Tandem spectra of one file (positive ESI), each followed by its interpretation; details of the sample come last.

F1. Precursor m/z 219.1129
strong (>30%): 174.092 [C11H12NO+ loss of CH3NO] 176.107 [C11H14NO+ loss of HNCO] 219.113 [C12H15N2O2+ (precursor)]
medium (5-30%): 148.112 [C10H14N+ loss of C2HNO2] 159.068 161.084 202.086 [C12H12NO2+ loss of NH3]
weak (<5%): 131.074 131.085 146.096 [C10H12N+ loss of C2H3NO2] 160.076 177.103
Assignment: Ion C12H15N2O2+, likely [M+H]+ of C12H14N2O2; structure open. Likely class: Indoles and derivatives. Eluted at 4.5 min.

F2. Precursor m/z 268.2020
strong (>30%): 153.102 [C8H13N2O+ loss of C6H13NO] 268.202 [C14H26N3O2+ (precursor)]
medium (5-30%): 84.081 [C5H10N+ loss of C9H16N2O2] 111.055 [C5H7N2O+ loss of C9H19NO] 125.071 [C6H9N2O+ loss of C8H17NO] 125.107 [C7H13N2+ loss of C7H13NO2] 155.118 [C8H15N2O+ loss of C6H11NO] 167.118 [C9H15N2O+ loss of C5H11NO] 210.149 [C12H20NO2+ loss of C2H6N2] 223.181 [C13H23N2O+ loss of CH3NO] 250.144 250.181 251.130 251.175 [C14H23N2O2+ loss of NH3]
weak (<5%): 99.055 [C4H7N2O+ loss of C10H19NO] 110.097 112.076 [C6H10NO+ loss of C8H16N2O] 135.117 [C10H15+ loss of C4H11N3O2] 205.122 223.148 232.137 233.117
Assignment: Best ion formula, uncertain: C14H26N3O2+. Eluted at 4.5 min.

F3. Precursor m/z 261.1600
strong (>30%): 124.076 [C7H10NO+ loss of C8H11NO] 261.161 [C15H21N2O2+ (precursor)]
medium (5-30%): 138.092 [C8H12NO+ loss of C7H9NO] 150.092 [C9H12NO+ loss of C6H9NO] 215.143 216.102 [C13H14NO2+ loss of C2H7N] 220.133 [C13H18NO2+ loss of C2H3N]
weak (<5%): 96.081 122.060 [C7H8NO+ loss of C8H13NO] 140.107 145.102 [C11H13+ loss of C4H8N2O2] 152.107 [C9H14NO+ loss of C6H7NO] 157.102 [C12H13+ loss of C3H8N2O2] 159.117 173.096 [C12H13O+ loss of C3H8N2O] 173.132 [C13H17+ loss of C2H4N2O2] 201.128 216.138 243.113 243.143 243.148 244.097
Assignment: Ion formula C15H21N2O2+; adduct and structure open. Eluted at 4.9 min.

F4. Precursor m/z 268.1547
strong (>30%): 250.144 [C14H20NO3+ loss of H2O] 251.128 [C14H19O4+ loss of NH3] 268.155 [C14H22NO4+ (precursor)]
medium (5-30%): 175.112 187.112 [C13H15O+ loss of CH7NO3] 189.127 [C13H17O+ loss of CH5NO3] 205.123 [C13H17O2+ loss of CH5NO2] 208.133 232.133 [C14H18NO2+ loss of 2 H2O] 233.118 [C14H17O3+ loss of H2O + NH3]
weak (<5%): 107.086 [C8H11+ loss of C6H11NO4] 119.086 [C9H11+ loss of C5H11NO4] 123.081 [C8H11O+ loss of C6H11NO3] 135.080 154.086 163.112 [C11H15O+ loss of C3H7NO3] 174.092 191.108 204.139 [C13H18NO+ loss of CH2O2 + H2O] 222.150 [C13H20NO2+ loss of CH2O2] 236.128 250.183
Assignment: Level 3: related to the [M+H]+ ion of Cycloheximide, CC1CC(C)C(=O)C(C(O)CC2CC(=O)N=C(O)C2)C1, with -CH2 (-14.0157 Da). Likely C14H21NO4, observed as [M+H]+. Treat the relationship as a lead only. Eluted at 5.2 min.

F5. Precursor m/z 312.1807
strong (>30%): 231.139 [C15H19O2+ loss of CH7NO3] 277.144 [C16H21O4+ loss of H2O + NH3] 295.154 [C16H23O5+ loss of NH3] 312.182 [C16H26NO5+ (precursor)]
medium (5-30%): 121.101 [C9H13+ loss of C7H13NO5] 123.081 [C8H11O+ loss of C8H15NO4] 167.107 [C10H15O2+ loss of C6H11NO3] 171.117 [C13H15+ loss of C3H11NO5] 177.091 [C11H13O2+ loss of C5H13NO3] 185.133 [C14H17+ loss of C2H9NO5] 213.128 [C15H17O+ loss of CH9NO4] 217.123 [C14H17O2+ loss of C2H9NO3] 222.148 [C13H20NO2+ loss of C3H6O3] 233.154 [C15H21O2+ loss of CH5NO3] 235.133 [C14H19O3+ loss of C2H7NO2] 244.154 [C12H22NO4+ loss of C4H4O] 249.149 [C15H21O3+ loss of CH5NO2] 250.144 [C14H20NO3+ loss of C2H6O2] 259.133 [C16H19O3+ loss of 2 H2O + NH3] 294.173 294.207 295.118
Assignment: Ion formula C16H26NO5+; adduct and structure open. Eluted at 4.8 min.

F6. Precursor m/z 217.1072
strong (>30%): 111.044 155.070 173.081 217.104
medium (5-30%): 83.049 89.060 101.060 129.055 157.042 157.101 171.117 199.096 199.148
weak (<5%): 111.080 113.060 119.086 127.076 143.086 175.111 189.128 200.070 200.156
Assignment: No annotation. Eluted at 4.7 min.

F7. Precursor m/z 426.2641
strong (>30%): 426.264 [C26H36NO4+ (precursor)]
medium (5-30%): 162.128 [C11H16N+] 176.144 [C12H18N+] 177.151 [C12H19N+•] 408.256
weak (<5%): 100.076 [C5H10NO+] 121.065 [C8H9O+] 134.097 [C9H12N+] 145.101 [C11H13+] 149.120 [C10H15N+•] 172.133 [C9H18NO2+] 178.159 [C12H20N+] 187.148 [C14H19+] 194.154 [C12H20NO+] 216.175 [C15H22N+] 253.196 [C19H25+ loss of C7H11NO4] 263.180 [C20H23+ loss of C6H13NO4] 281.190 [C20H25O+ loss of C6H11NO3] 309.184 352.263 [C24H34NO+ loss of C2H2O3] 364.265 [C25H34NO+ loss of CH2O3] 380.261
Assignment: Ion formula C26H36NO4+; adduct and structure open. Eluted at 6.3 min.

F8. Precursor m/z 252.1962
strong (>30%): 234.186 [C15H24NO+ loss of H2O] 252.196 [C15H26NO2+ (precursor)]
medium (5-30%): 95.086 [C7H11+ loss of C8H15NO2] 96.044 [C5H6NO+ loss of C10H20O] 119.086 [C9H11+ loss of C6H15NO2] 133.101 [C10H13+ loss of C5H13NO2] 189.164 [C14H21+ loss of CH5NO2] 217.159 [C15H21O+ loss of H2O + NH3] 235.170 [C15H23O2+ loss of NH3]
weak (<5%): 81.070 [C6H9+ loss of C9H17NO2] 82.029 [C4H4NO+ loss of C11H22O] 105.070 [C8H9+ loss of C7H17NO2] 107.086 [C8H11+ loss of C7H15NO2] 109.101 [C8H13+ loss of C7H13NO2] 121.101 [C9H13+ loss of C6H13NO2] 137.133 [C10H17+ loss of C5H9NO2] 147.117 [C11H15+ loss of C4H11NO2] 166.123 [C10H16NO+ loss of C5H10O] 175.148 [C13H19+ loss of C2H7NO2] 178.123 [C11H16NO+ loss of C4H10O] 179.107 206.191 [C14H24N+ loss of CH2O2]
Assignment: Ion formula C15H26NO2+; adduct and structure open. Eluted at 6.0 min.

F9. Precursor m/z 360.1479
strong (>30%): 110.027 [C2H8NO2S+] 187.112 [C13H15O+ loss of C3H11NO5S] 189.128 [C13H17O+ loss of C3H9NO5S] 191.107 [C12H15O2+ loss of C4H11NO4S] 205.122 [C13H17O2+ loss of C3H9NO4S] 215.107 [C14H15O2+ loss of C2H11NO4S] 233.117 [C14H17O3+ loss of C2H9NO3S] 324.127 [C16H22NO4S+ loss of 2 H2O] 360.148 [C16H26NO6S+ (precursor)]
medium (5-30%): 92.017 [C2H6NOS+] 119.086 [C9H11+] 145.102 [C11H13+] 159.117 [C12H15+] 160.007 [C5H6NO3S+] 163.112 [C11H15O+ loss of C5H11NO5S] 173.097 [C12H13O+ loss of C4H13NO5S] 244.134 [C15H18NO2+ loss of CH8O4S] 280.156 306.116 [C16H20NO3S+ loss of 3 H2O] 319.159 342.138 [C16H24NO5S+ loss of H2O] 342.175
Assignment: Best ion formula, uncertain: C16H26NO6S+. Eluted at 5.0 min.

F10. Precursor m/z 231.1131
strong (>30%): 188.107 [C12H14NO+ loss of HNCO]
medium (5-30%): 146.060 [C9H8NO+ loss of C4H7NO] 160.112 [C11H14N+ loss of C2HNO2] 173.084 186.092 [C12H12NO+ loss of CH3NO] 231.114 [C13H15N2O2+ (precursor)]
weak (<5%): 160.076 [C10H10NO+ loss of C3H5NO] 185.133 214.086
Assignment: Ion C13H15N2O2+, likely [M+H]+ of C13H14N2O2; structure open. Eluted at 5.0 min.

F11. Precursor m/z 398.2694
strong (>30%): 398.271 [C25H36NO3+ (precursor)]
medium (5-30%): 246.186 [C16H24NO+ loss of C9H12O2] 290.175 [C17H24NO3+ loss of C8H12] 380.259 [C25H34NO2+ loss of H2O]
weak (<5%): 84.081 [C5H10N+] 96.902 105.958 134.097 [C9H12N+] 138.841 162.128 192.863 216.176 228.175 276.161 317.174 336.266 352.264 [C24H34NO+ loss of CH2O2] 356.842 357.134
Assignment: Ion formula C25H36NO3+; adduct and structure open. Eluted at 5.9 min.

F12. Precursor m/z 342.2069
strong (>30%): 342.207 [C21H28NO3+ (precursor)]
medium (5-30%): 144.080 [C10H10N+ loss of C11H18O3] 200.143 [C14H18N+ loss of C7H10O3] 212.144 [C15H18N+ loss of C6H10O3] 214.159 [C15H20N+ loss of C6H8O3] 215.167 [C15H21N+•] 298.217 [C20H28NO+ loss of CO2] 301.076
weak (<5%): 75.097 83.003 99.136 123.081 [C8H11O+] 146.097 [C10H12N+ loss of C11H16O3] 172.113 [C12H14N+ loss of C9H14O3] 174.128 [C12H16N+ loss of C9H12O3] 186.128 [C13H16N+ loss of C8H12O3] 296.202 [C20H26NO+ loss of CH2O2] 298.138 301.152 339.049
Assignment: Ion formula C21H28NO3+; adduct and structure open. Eluted at 5.8 min.

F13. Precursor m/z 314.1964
strong (>30%): 314.197 [C16H28NO5+ (precursor)]
medium (5-30%): 138.091 180.102 [C10H14NO2+ loss of C6H14O3] 243.138 [C16H19O2+ loss of H9NO3] 261.149 [C16H21O3+ loss of 2 H2O + NH3] 273.121 279.122 279.159 [C16H23O4+ loss of H2O + NH3] 296.189 297.133 297.169 [C16H25O5+ loss of NH3]
weak (<5%): 126.128 145.101 [C11H13+ loss of C5H15NO5] 159.117 [C12H15+ loss of C4H13NO5] 170.081 [C8H12NO3+ loss of C8H16O2] 173.096 191.106 212.092 [C10H14NO4+ loss of C6H14O] 215.143 [C15H19O+ loss of CH9NO4] 233.117 [C14H17O3+ loss of C2H11NO2] 233.154 [C15H21O2+ loss of CH7NO3] 261.112
Assignment: Ion formula C16H28NO5+; adduct and structure open. Eluted at 4.9 min.

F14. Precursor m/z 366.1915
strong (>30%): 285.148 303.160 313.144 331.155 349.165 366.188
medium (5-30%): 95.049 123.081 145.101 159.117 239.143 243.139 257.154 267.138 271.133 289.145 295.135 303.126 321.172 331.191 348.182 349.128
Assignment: Unassigned. Eluted at 5.4 min.

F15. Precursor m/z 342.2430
strong (>30%): 81.070 [C6H9+] 123.117 [C9H15+] 140.143 [C9H18N+]
medium (5-30%): 84.081 [C5H10N+] 95.086 [C7H11+] 203.128 215.167 [C15H21N+•]
weak (<5%): 79.054 121.101 139.112 200.143
Assignment: Ion C22H32NO2+; neutral C22H31NO2, RDBE 8; structure open. Eluted at 6.4 min.

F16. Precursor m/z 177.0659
strong (>30%): 159.055 [C9H7N2O+ loss of H2O] 177.066 [C9H9N2O2+ (precursor)]
medium (5-30%): 131.060 [C8H7N2+ loss of CH2O2] 135.055 [C7H7N2O+ loss of C2H2O]
weak (<5%): 104.050 [C7H6N+ loss of C2H3NO2] 118.086 128.951 146.961 149.023
Assignment: Ion C9H9N2O2+, likely [M+H]+ of C9H8N2O2; structure open. Eluted at 3.1 min.

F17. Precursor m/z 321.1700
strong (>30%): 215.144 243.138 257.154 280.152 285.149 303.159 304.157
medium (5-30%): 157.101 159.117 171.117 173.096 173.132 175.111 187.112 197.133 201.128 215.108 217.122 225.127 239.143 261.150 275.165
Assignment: Unknown. Eluted at 5.1 min.

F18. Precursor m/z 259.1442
strong (>30%): 124.076 [C7H10NO+ loss of C8H9NO] 179.082 [C9H11N2O2+ loss of C6H8] 259.145 [C15H19N2O2+ (precursor)]
medium (5-30%): 136.076 [C8H10NO+ loss of C7H9NO] 151.087 [C8H11N2O+ loss of C7H8O] 216.138 [C14H18NO+ loss of HNCO] 218.082 231.151
weak (<5%): 96.081 [C6H10N+ loss of C9H9NO2] 106.065 [C7H8N+ loss of C8H11NO2] 126.092 [C7H12NO+ loss of C8H7NO] 134.060 [C8H8NO+ loss of C7H11NO] 157.102 [C12H13+ loss of C3H6N2O2] 171.117 [C13H15+ loss of C2H4N2O2] 173.132 [C13H17+ loss of C2H2N2O2] 176.107 [C11H14NO+ loss of C4H5NO] 188.144 [C13H18N+ loss of C2HNO2] 199.112 [C14H15O+ loss of CH4N2O] 213.128 214.123 [C14H16NO+ loss of CH3NO] 241.098 242.118 [C15H16NO2+ loss of NH3]
Assignment: Ion formula C15H19N2O2+; adduct and structure open. Eluted at 4.8 min.

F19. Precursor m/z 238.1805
strong (>30%): 126.055 [C6H8NO2+ loss of C8H16] 238.181 [C14H24NO2+ (precursor)]
medium (5-30%): 161.133 [C12H17+ loss of C2H7NO2] 182.118 [C10H16NO2+ loss of C4H8]
weak (<5%): 119.085 197.117 207.139 220.134
Assignment: Ion C14H24NO2+, likely [M+H]+ of C14H23NO2; structure open. Eluted at 5.4 min.

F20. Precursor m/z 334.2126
strong (>30%): 289.155 [C16H21N2O3+ loss of C2H7N]
medium (5-30%): 150.092 [C9H12NO+ loss of C9H16N2O2]
weak (<5%): 124.076 271.145 [C16H19N2O2+ loss of C2H9NO] 316.194
Assignment: Best ion formula, uncertain: C18H28N3O3+. Eluted at 3.5 min.

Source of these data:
Source given for the study: environmental samples
Acquired on: Q Exactive
Extract: solid phase extraction (PPL), methanol
Method: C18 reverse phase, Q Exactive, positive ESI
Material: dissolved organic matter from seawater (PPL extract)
Title: Lab ETNP 2017 and 2018
Accession: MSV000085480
